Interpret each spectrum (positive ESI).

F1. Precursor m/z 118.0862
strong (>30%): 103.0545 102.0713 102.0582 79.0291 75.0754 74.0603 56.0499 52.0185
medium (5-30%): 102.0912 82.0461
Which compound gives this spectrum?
Composition C5H12NO2+; not identified further. RT = 1183 s CE 53.
Peak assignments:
  52.0185 C3H2N+ (C2H10O2 lost)
  56.0499 C3H6N+ (C2H6O2 lost)
  74.0603 C3H8NO+ (C2H4O lost)

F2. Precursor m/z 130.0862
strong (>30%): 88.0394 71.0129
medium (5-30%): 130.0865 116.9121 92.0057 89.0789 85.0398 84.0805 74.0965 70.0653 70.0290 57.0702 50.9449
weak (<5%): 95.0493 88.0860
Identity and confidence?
Ion C6H12NO2+, likely [M+H]+ of C6H11NO2; structure open. RT = 1185 s CE 53.
Candidates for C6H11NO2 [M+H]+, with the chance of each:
  9% CC(C)NC(=O)C=CO (in silico)
  3% 3-propoxyprop-2-enamide, CCCOC=CC(N)=O
  3% 3-hydroxy-N-propylprop-2-enamide, CCCNC(=O)C=CO
  85% none of these
Peak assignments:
  57.0702 C4H9+ (C2H3NO2 lost)
  70.0290 C3H4NO+ (C3H8O lost)
  70.0653 C4H8N+ (C2H4O2 lost)
  71.0129 C3H3O2+ (C3H9N lost)
  74.0965 C4H12N+ (C2O2 lost)
  84.0805 C5H10N+ (CH2O2 lost)
  88.0394 C3H6NO2+ (C3H6 lost)
  95.0493 C6H7O+ (H2O + NH3 lost)
  130.0865 C6H12NO2+ (precursor)

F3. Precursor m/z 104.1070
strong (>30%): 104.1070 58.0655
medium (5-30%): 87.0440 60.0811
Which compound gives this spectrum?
Composition C5H14NO+; not identified further. Class: Organonitrogen compounds. RT = 1183 s CE 53.
Peak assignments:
  58.0655 C3H8N+ (C2H6O lost)
  60.0811 C3H10N+ (C2H4O lost)
  104.1070 C5H14NO+ (precursor)

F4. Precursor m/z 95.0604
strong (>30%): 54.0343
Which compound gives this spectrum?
Composition C5H7N2+; not identified further. RT = 1179 s CE 53.
Peak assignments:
  54.0343 C3H4N+ (C2H3N lost)

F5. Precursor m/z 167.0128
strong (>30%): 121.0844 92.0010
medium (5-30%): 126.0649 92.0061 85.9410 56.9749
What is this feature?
No confident match or formula. RT = 1176 s CE 53.

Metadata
Mass spectrometer: Thermo Q Exactive Orbitrap
Preparation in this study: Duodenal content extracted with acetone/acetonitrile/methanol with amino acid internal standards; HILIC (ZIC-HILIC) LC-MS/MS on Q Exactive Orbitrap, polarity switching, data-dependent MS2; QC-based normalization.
Run type: pooled QC
Sample: chromatography: HILIC; Merck SeQuant ZIC-HILIC (150 x 2.1 mm, 5 µm); sample source: Quality Control; treatment group: Quality Control
Title: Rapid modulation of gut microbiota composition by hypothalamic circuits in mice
